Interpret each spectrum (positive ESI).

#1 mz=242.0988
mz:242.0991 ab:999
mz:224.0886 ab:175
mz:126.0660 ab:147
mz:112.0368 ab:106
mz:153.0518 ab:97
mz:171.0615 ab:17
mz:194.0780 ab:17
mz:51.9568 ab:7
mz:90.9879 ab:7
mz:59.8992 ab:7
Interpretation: [M+Na]+ of C9H17NO5. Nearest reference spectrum pantothenic acid, CC(C)(CO)C(O)C(=O)NCCC(=O)O; the fit is partial, so an isomer is as likely. Belongs to Organic oxygen compounds > Organooxygen compounds. tR 211 s. Energy setting: 35.
Peaks: m/z 112.0368 C3H7NNaO2+; m/z 153.0518 C6H10NaO3+ loss of C3H7NO2; m/z 171.0615 C6H12NaO4+ loss of C3H5NO; m/z 194.0780 C8H13NNaO3+ loss of CH4O2; m/z 224.0886 C9H15NNaO4+ loss of H2O; m/z 242.0991 precursor

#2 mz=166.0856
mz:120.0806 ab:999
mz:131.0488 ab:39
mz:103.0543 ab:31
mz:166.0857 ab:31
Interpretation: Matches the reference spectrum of Phenylalanine. Formula C9H11NO2, ion [M+H]+, structure NC(Cc1ccccc1)C(=O)O. (Organic acids and derivatives > Carboxylic acids and derivatives). tR 220 s. Energy setting: 35.
Peaks: m/z 103.0543 C8H7+ loss of CH5NO2; m/z 120.0806 C8H10N+ loss of CH2O2; m/z 131.0488 C9H7O+ loss of H2O + NH3; m/z 166.0857 precursor

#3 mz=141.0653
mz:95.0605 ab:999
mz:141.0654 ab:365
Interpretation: C6H9N2O2+; most likely C6H8N2O2 as [M+H]+. No structure assigned. Estimated probability 0.99. tR 221 s. Energy setting: 35.
Peaks: m/z 95.0605 C5H7N2+ loss of CH2O2; m/z 141.0654 precursor
Possible structures for C6H8N2O2 [M+H]+ (probability): 26% Methylimidazoleacetic acid, Cn1cnc(CC(=O)O)c1; 74% none of these

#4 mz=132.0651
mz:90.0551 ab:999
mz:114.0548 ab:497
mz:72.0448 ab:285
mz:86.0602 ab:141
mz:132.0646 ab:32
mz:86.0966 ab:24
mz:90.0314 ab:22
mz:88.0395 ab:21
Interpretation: C5H10NO3+; most likely C5H9NO3 as [M+H]+. No structure assigned. Likely class: Carboxylic acids and derivatives. Estimated probability 1.00. tR 227 s. Energy setting: 35.
Peaks: m/z 72.0448 C3H6NO+ loss of C2H4O2; m/z 86.0602 C4H8NO+ loss of CH2O2; m/z 90.0551 C3H8NO2+ loss of C2H2O; m/z 114.0548 C5H8NO2+ loss of H2O; m/z 132.0646 precursor
Possible structures for C5H9NO3 [M+H]+ (probability): 43% N-Acetyl-beta-alanine, CC(=O)NCCC(=O)O; 14% N-acetylalanine, CC(=O)NC(C)C(=O)O; 43% none of these

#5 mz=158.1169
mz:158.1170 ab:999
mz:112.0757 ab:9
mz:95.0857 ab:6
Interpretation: C8H16NO2+; most likely C8H15NO2 as [M+H]+. No structure assigned. Estimated probability 0.93. tR 227 s. Energy setting: 35.
Peaks: m/z 95.0857 C7H11+ loss of CH5NO2; m/z 112.0757 C6H10NO+ loss of C2H6O; m/z 158.1170 precursor
Possible structures for C8H15NO2 [M+H]+ (probability): 7% tranexamic acid, NCC1CCC(C(=O)O)CC1; 3% 7-methylazepane-2-carboxylic acid, CC1CCCCC(C(=O)O)N1; 90% none of these

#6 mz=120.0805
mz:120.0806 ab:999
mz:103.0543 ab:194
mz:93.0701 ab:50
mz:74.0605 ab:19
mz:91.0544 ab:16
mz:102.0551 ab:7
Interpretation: Ion formula C8H10N+; adduct and structure open. Estimated probability 1.00. tR 230 s. Energy setting: 35.
Peaks: m/z 91.0544 C7H7+ loss of CH3N; m/z 93.0701 C7H9+ loss of HCN; m/z 103.0543 C8H7+ loss of NH3; m/z 120.0806 precursor

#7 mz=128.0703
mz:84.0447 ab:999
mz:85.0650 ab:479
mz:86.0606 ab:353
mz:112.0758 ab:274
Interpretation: C6H10NO2+; most likely C6H9NO2 as [M+H]+. No structure assigned. Estimated probability 0.91. tR 240 s. Energy setting: 35.
Peaks: m/z 84.0447 C4H6NO+ loss of C2H4O; m/z 85.0650 C5H9O+ loss of HNCO; m/z 86.0606 C4H8NO+ loss of C2H2O
Possible structures for C6H9NO2 [M+H]+ (probability): 6% 2-isocyanatooxane, O=C=NC1CCCCO1; 4% 1,6-dioxa-2-azaspiro[4.4]non-2-ene, C1=NOC2(C1)CCCO2; 90% none of these

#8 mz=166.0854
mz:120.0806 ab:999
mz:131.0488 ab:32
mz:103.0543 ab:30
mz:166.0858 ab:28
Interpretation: Phenylalanine, C9H11NO2, [M+H]+, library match (level 2). SMILES NC(Cc1ccccc1)C(=O)O. Belongs to Organic acids and derivatives / Carboxylic acids and derivatives. tR 243 s. Energy setting: 35.
Peaks: m/z 103.0543 C8H7+ loss of CH5NO2; m/z 120.0806 C8H10N+ loss of CH2O2; m/z 131.0488 C9H7O+ loss of H2O + NH3; m/z 166.0858 precursor

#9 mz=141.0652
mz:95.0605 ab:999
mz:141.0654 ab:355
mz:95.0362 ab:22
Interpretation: C6H9N2O2+; most likely C6H8N2O2 as [M+H]+. No structure assigned. Estimated probability 0.99. tR 243 s. Energy setting: 35.
Peaks: m/z 95.0605 C5H7N2+ loss of CH2O2; m/z 141.0654 precursor
Possible structures for C6H8N2O2 [M+H]+ (probability): 26% Methylimidazoleacetic acid, Cn1cnc(CC(=O)O)c1; 74% none of these

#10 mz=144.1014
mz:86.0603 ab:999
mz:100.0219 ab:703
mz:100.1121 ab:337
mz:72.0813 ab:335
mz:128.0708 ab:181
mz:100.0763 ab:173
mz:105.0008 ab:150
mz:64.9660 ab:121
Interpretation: Ion formula C7H14NO2+; adduct and structure open. Estimated probability 0.90. tR 256 s. Energy setting: 35.
Peaks: m/z 72.0813 C4H10N+ loss of C3H4O2; m/z 86.0603 C4H8NO+ loss of C3H6O; m/z 100.0763 C5H10NO+ loss of C2H4O; m/z 100.1121 C6H14N+ loss of CO2; m/z 128.0708 C6H10NO2+ loss of CH4

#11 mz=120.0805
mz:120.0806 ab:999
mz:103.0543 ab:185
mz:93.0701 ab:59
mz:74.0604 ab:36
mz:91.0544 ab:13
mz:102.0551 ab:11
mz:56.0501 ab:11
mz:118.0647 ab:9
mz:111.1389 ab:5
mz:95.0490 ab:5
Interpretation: Ion formula C8H10N+; adduct and structure open. Possibly formed in the source. Estimated probability 1.00. tR 262 s. Energy setting: 35.
Peaks: m/z 56.0501 C3H6N+ loss of C5H4; m/z 91.0544 C7H7+ loss of CH3N; m/z 93.0701 C7H9+ loss of HCN; m/z 103.0543 C8H7+ loss of NH3; m/z 120.0806 precursor

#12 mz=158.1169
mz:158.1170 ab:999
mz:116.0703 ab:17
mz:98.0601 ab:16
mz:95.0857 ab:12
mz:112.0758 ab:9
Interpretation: C8H16NO2+; most likely C8H15NO2 as [M+H]+. No structure assigned. Estimated probability 0.98. tR 262 s. Energy setting: 35.
Peaks: m/z 95.0857 C7H11+ loss of CH5NO2; m/z 98.0601 C5H8NO+ loss of C3H8O; m/z 112.0758 C6H10NO+ loss of C2H6O; m/z 116.0703 C5H10NO2+ loss of C3H6; m/z 158.1170 precursor

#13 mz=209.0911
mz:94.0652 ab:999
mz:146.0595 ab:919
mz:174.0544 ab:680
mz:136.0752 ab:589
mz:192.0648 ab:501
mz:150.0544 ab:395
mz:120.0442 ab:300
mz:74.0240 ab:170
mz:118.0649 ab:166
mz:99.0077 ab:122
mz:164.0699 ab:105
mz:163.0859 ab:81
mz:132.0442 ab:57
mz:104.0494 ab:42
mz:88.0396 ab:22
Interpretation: [M+H]+, C10H12N2O3, Nc1ccccc1C(=O)CC(N)C(=O)O, Kynurenine [level 2]. Compound class: Organooxygen compounds. tR 265 s. Energy setting: 35.
Peaks: m/z 74.0240 C2H4NO2+; m/z 88.0396 C3H6NO2+; m/z 94.0652 C6H8N+ (*c1ccccc1N); m/z 99.0077 C4H3O3+; m/z 104.0494 C7H6N+; m/z 118.0649 C8H8N+ loss of C2H5NO3; m/z 120.0442 C7H6NO+ (*C(=O)c1ccccc1N); m/z 132.0442 C8H6NO+ loss of C2H7NO2; m/z 136.0752 C8H10NO+ (*CC(=O)c1ccccc1N); m/z 146.0595 C9H8NO+ loss of CH5NO2; m/z 150.0544 C8H8NO2+ loss of C2H5NO; m/z 163.0859 C9H11N2O+ loss of CH2O2; m/z 164.0699 C9H10NO2+ loss of CH3NO; m/z 174.0544 C10H8NO2+ loss of H2O + NH3; m/z 192.0648 C10H10NO3+ loss of NH3

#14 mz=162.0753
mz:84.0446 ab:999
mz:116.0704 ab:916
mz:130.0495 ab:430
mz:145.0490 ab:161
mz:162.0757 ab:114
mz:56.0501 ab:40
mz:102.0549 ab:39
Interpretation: [M+H]+ of Glutamic acid gamma methyl ester (C6H11NO4); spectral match. C(=O)(O)C(N)CCC(=O)OC. tR 275 s. Energy setting: 35.
Peaks: m/z 56.0501 C3H6N+; m/z 84.0446 C4H6NO+ loss of C2H6O3; m/z 102.0549 C4H8NO2+ (*CCC(N)C(=O)O); m/z 116.0704 C5H10NO2+ loss of CH2O2; m/z 130.0495 C5H8NO3+ loss of CH4O; m/z 145.0490 C6H9O4+ loss of NH3; m/z 162.0757 precursor

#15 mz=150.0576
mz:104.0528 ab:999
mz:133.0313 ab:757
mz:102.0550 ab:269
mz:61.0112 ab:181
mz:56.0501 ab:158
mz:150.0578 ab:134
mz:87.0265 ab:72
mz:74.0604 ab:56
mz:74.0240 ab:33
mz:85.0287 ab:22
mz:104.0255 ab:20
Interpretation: Methionine, C5H11NO2S, [M+H]+, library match (level 2). SMILES CSCCC(N)C(=O)O. (Organic acids and derivatives > Carboxylic acids and derivatives). tR 278 s. Energy setting: 35.
Peaks: m/z 56.0501 C3H6N+ loss of C2H6O2S; m/z 61.0112 C2H5S+ loss of C3H7NO2; m/z 74.0240 C2H4NO2+ loss of C3H8S; m/z 74.0604 C3H8NO+ loss of C2H4OS; m/z 85.0287 C4H5O2+ loss of CH7NS; m/z 87.0265 C4H7S+ loss of CH5NO2; m/z 102.0550 C4H8NO2+ loss of CH4S; m/z 104.0528 C4H10NS+ loss of CH2O2; m/z 133.0313 C5H9O2S+ loss of NH3; m/z 150.0578 precursor

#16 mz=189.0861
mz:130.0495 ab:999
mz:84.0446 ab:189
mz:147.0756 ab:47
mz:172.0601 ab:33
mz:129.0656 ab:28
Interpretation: [M+H]+, C7H12N2O4, O=C(C)NC(CCC(N)=O)C(=O)O, Aceglutamide [level 2]. (Organic acids and derivatives / Carboxylic acids and derivatives). tR 284 s. Energy setting: 35.
Peaks: m/z 84.0446 C4H6NO+; m/z 129.0656 C5H9N2O2+ loss of C2H4O2; m/z 130.0495 C5H8NO3+ loss of C2H5NO; m/z 147.0756 C5H11N2O3+ loss of C2H2O; m/z 172.0601 C7H10NO4+ loss of NH3

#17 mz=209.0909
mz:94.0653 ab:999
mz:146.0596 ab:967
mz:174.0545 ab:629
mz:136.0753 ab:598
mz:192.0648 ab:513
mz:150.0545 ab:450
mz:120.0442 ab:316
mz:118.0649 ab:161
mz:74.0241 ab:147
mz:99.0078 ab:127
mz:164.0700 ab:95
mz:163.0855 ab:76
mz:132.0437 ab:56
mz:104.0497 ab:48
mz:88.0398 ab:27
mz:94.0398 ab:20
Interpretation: Kynurenine, C10H12N2O3, [M+H]+, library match (level 2). SMILES Nc1ccccc1C(=O)CC(N)C(=O)O. Belongs to Organic oxygen compounds / Organooxygen compounds. tR 288 s. Energy setting: 35.
Peaks: m/z 74.0241 C2H4NO2+; m/z 88.0398 C3H6NO2+; m/z 94.0653 C6H8N+ (*c1ccccc1N); m/z 99.0078 C4H3O3+; m/z 104.0497 C7H6N+; m/z 118.0649 C8H8N+ loss of C2H5NO3; m/z 120.0442 C7H6NO+ (*C(=O)c1ccccc1N); m/z 132.0437 C8H6NO+ loss of C2H7NO2; m/z 136.0753 C8H10NO+ (*CC(=O)c1ccccc1N); m/z 146.0596 C9H8NO+ loss of CH5NO2; m/z 150.0545 C8H8NO2+ loss of C2H5NO; m/z 163.0855 C9H11N2O+ loss of CH2O2; m/z 164.0700 C9H10NO2+ loss of CH3NO; m/z 174.0545 C10H8NO2+ loss of H2O + NH3; m/z 192.0648 C10H10NO3+ loss of NH3

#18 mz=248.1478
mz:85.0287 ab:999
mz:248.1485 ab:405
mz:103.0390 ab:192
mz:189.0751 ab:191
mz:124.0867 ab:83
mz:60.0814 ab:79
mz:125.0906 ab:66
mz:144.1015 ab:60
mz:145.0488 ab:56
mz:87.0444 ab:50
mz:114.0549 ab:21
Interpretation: Lipid CAR 4:0;O (C11H21NO5, [M+H]+), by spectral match. Only the carbons, unsaturation and extra oxygens of the chain are known. Compound class: acylcarnitine. tR 288 s. Energy setting: 35.
Peaks: m/z 60.0814 C3H10N+; m/z 85.0287 C4H5O2+; m/z 103.0390 C4H7O3+; m/z 144.1015 C7H14NO2+; m/z 189.0751 C8H13O5+ loss of C3H9N; m/z 248.1485 precursor

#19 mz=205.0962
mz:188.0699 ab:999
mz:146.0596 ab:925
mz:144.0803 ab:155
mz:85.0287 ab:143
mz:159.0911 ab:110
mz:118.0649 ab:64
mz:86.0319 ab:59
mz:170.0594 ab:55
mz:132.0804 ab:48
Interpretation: C11H12N2O2, seen as [M+H]+. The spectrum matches Tryptophan, c12ccccc1[nH]cc2CC(N)C(=O)O (MSI level 2). Could also be O=C(O)CNCc1c[nH]c2ccccc12. Belongs to Organoheterocyclic compounds > Indoles and derivatives. tR 297 s. Energy setting: 35.
Peaks: m/z 118.0649 C8H8N+ loss of C3H5NO2; m/z 132.0804 C9H10N+ loss of C2H3NO2; m/z 144.0803 C10H10N+ loss of CH3NO2; m/z 146.0596 C9H8NO+ loss of C2H5NO; m/z 159.0911 C10H11N2+ loss of CH2O2; m/z 170.0594 C11H8NO+ loss of H2O + NH3; m/z 188.0699 C11H10NO2+ loss of NH3

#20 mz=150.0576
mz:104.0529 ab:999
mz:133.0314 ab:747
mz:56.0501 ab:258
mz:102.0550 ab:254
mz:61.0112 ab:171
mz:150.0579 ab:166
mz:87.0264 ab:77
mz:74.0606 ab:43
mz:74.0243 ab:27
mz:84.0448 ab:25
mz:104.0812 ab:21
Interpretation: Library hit: Methionine; C5H11NO2S; [M+H]+; CSCCC(N)C(=O)O. Class: Organic acids and derivatives / Carboxylic acids and derivatives. tR 300 s. Energy setting: 35.
Peaks: m/z 56.0501 C3H6N+ loss of C2H6O2S; m/z 61.0112 C2H5S+ loss of C3H7NO2; m/z 74.0243 C2H4NO2+ loss of C3H8S; m/z 74.0606 C3H8NO+ loss of C2H4OS; m/z 84.0448 C4H6NO+ loss of CH6OS; m/z 87.0264 C4H7S+ loss of CH5NO2; m/z 102.0550 C4H8NO2+ loss of CH4S; m/z 104.0529 C4H10NS+ loss of CH2O2; m/z 133.0314 C5H9O2S+ loss of NH3; m/z 150.0579 precursor

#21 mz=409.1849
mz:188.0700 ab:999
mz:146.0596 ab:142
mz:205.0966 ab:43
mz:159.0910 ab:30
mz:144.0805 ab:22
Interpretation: Ion formula C22H25N4O4+; adduct and structure open. Likely class: Indoles and derivatives. Estimated probability 0.99. tR 306 s. Energy setting: 35.
Peaks: m/z 146.0596 C9H8NO+; m/z 188.0700 C11H10NO2+; m/z 205.0966 C11H13N2O2+
Possible structures for C11H12N2O2 [2M+H]+ (probability): 30% Tryptophan, NC(Cc1c[nH]c2ccccc12)C(=O)O; 70% none of these

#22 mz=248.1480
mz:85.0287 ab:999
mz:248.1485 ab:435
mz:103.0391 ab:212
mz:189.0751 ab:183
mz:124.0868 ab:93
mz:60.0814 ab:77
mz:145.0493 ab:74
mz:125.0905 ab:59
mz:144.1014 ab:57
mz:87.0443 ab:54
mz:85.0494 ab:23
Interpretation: C11H21NO5, seen as [M+H]+: CAR 4:0;O. (acylcarnitine). tR 309 s. Energy setting: 35.
Peaks: m/z 60.0814 C3H10N+; m/z 85.0287 C4H5O2+; m/z 103.0391 C4H7O3+; m/z 144.1014 C7H14NO2+; m/z 189.0751 C8H13O5+ loss of C3H9N; m/z 248.1485 precursor

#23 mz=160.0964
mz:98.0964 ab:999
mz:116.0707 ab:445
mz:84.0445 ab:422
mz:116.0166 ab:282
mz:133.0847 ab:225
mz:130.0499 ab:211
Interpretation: C7H14NO3+; most likely C7H13NO3 as [M+H]+. No structure assigned. Estimated probability 0.91. tR 316 s. Energy setting: 35.
Peaks: m/z 84.0445 C4H6NO+ loss of C3H8O2; m/z 98.0964 C6H12N+ loss of CH2O3; m/z 116.0707 C5H10NO2+ loss of C2H4O; m/z 130.0499 C5H8NO3+ loss of C2H6
Possible structures for C7H13NO3 [M+H]+ (probability): 7% 3-hydroxy-2-(prop-2-enylamino)butanoic acid, C=CCNC(C(=O)O)C(C)O; 4% 1-(1-hydroxyethyl)pyrrolidine-2-carboxylic acid, CC(O)N1CCCC1C(=O)O; 89% none of these

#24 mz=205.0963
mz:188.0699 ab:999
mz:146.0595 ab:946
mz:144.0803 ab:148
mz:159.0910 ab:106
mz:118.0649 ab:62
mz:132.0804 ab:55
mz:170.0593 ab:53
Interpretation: [M+H]+ of Tryptophan (C11H12N2O2); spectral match. O=C(O)C(N)Cc1c[nH]c2ccccc12 The isomer O=C(O)CNCc1c[nH]c2ccccc12 fits about as well. Compound class: Organoheterocyclic compounds > Indoles and derivatives. tR 319 s. Energy setting: 35.
Peaks: m/z 118.0649 C8H8N+ loss of C3H5NO2; m/z 132.0804 C9H10N+ loss of C2H3NO2; m/z 144.0803 C10H10N+ loss of CH3NO2; m/z 146.0595 C9H8NO+ loss of C2H5NO; m/z 159.0910 C10H11N2+ loss of CH2O2; m/z 170.0593 C11H8NO+ loss of H2O + NH3; m/z 188.0699 C11H10NO2+ loss of NH3

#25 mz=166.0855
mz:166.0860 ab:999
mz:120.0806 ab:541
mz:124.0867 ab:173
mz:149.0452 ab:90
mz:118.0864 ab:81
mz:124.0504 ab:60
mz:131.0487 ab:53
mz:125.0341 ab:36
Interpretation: C9H12NO2+; most likely C9H11NO2 as [M+H]+. No structure assigned. Estimated probability 0.95. tR 331 s. Energy setting: 35.
Peaks: m/z 120.0806 C8H10N+ loss of CH2O2; m/z 131.0487 C9H7O+ loss of H2O + NH3; m/z 166.0860 precursor
Possible structures for C9H11NO2 [M+H]+ (probability): 46% Phenylalanine, NC(Cc1ccccc1)C(=O)O; 54% none of these

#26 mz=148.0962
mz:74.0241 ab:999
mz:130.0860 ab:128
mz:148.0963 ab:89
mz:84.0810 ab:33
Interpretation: [M+H]+ of C6H13NO3. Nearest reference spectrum Hydroxyisoleucine, CC(O)C(C)C(N)C(=O)O; the fit is partial, so an isomer is as likely. Belongs to Carboxylic acids and derivatives. tR 331 s. Energy setting: 35.
Peaks: m/z 74.0241 C2H4NO2+ loss of C4H10O; m/z 84.0810 C5H10N+ loss of CH2O2 + H2O; m/z 130.0860 C6H12NO2+ loss of H2O; m/z 148.0963 precursor

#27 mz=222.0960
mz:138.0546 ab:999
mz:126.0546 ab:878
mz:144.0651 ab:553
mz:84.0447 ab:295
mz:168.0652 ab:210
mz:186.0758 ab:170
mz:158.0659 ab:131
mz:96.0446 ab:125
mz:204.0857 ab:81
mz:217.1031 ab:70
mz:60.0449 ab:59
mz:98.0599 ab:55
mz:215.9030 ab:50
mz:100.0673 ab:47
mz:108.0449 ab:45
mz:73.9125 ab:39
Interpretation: Putatively N-acetylglucosamine (C8H15NO6, [M+H]+): OC1C(CO)OC(O)C(N=C(C)O)C1O Could also be N-Acetyl-D-Mannosamine (CC(=O)NC(C=O)C(O)C(O)C(O)CO). Class: Organic oxygen compounds / Organooxygen compounds. tR 338 s. Energy setting: 35.
Peaks: m/z 60.0449 C2H6NO+; m/z 84.0447 C4H6NO+; m/z 96.0446 C5H6NO+; m/z 98.0599 C5H8NO+; m/z 126.0546 C6H8NO2+ loss of C2H8O4; m/z 138.0546 C7H8NO2+ loss of CH8O4; m/z 144.0651 C6H10NO3+ loss of C2H6O3; m/z 168.0652 C8H10NO3+ loss of 3 H2O; m/z 186.0758 C8H12NO4+ loss of 2 H2O; m/z 204.0857 C8H14NO5+ loss of H2O

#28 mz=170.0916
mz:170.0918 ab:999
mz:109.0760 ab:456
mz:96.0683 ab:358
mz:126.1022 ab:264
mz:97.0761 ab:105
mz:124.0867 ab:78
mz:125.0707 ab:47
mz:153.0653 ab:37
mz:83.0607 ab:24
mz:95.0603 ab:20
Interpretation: 3-methylhistidine, C7H11N3O2, [M+H]+, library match (level 2). SMILES Cn1cncc1CC(N)C(=O)O The isomer 1-Methyl-L-histidine (Cn1cnc(CC(N)C(=O)O)c1) fits about as well. Class: Organic acids and derivatives > Carboxylic acids and derivatives. tR 340 s. Energy setting: 35.
Peaks: m/z 83.0607 C4H7N2+ loss of C3H5NO2; m/z 95.0603 C5H7N2+ loss of C2H5NO2; m/z 97.0761 C5H9N2+ loss of C2H3NO2; m/z 109.0760 C6H9N2+ loss of CH3NO2; m/z 124.0867 C6H10N3+ loss of CH2O2; m/z 125.0707 C6H9N2O+ loss of CH3NO; m/z 126.1022 C6H12N3+ loss of CO2; m/z 153.0653 C7H9N2O2+ loss of NH3; m/z 170.0918 precursor

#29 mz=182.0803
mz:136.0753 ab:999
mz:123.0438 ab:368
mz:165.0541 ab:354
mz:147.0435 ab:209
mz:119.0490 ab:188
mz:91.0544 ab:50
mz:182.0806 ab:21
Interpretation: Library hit: Tyrosine; C9H11NO3; [M+H]+; O=C(O)C(N)Cc1ccc(O)cc1. (Organic acids and derivatives / Carboxylic acids and derivatives). tR 347 s. Energy setting: 35.
Peaks: m/z 91.0544 C7H7+ loss of C2H5NO3; m/z 119.0490 C8H7O+ loss of CH5NO2; m/z 123.0438 C7H7O2+ loss of C2H5NO; m/z 136.0753 C8H10NO+ loss of CH2O2; m/z 147.0435 C9H7O2+ loss of H2O + NH3; m/z 165.0541 C9H9O3+ loss of NH3; m/z 182.0806 precursor

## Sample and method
Source: Mus musculus
Instrument: Thermo Q Exactive Orbitrap
Sample: time: embryonic day 18; treatment: 13C-glucose infusion of dam for 3 hours; genotype: wild type dam; material: fetal brain; health: normal pregnancy (euglycemic); chromatography: HILIC; SeQuant ZIC-HILIC (150 x 2.1mm,5um)
Study: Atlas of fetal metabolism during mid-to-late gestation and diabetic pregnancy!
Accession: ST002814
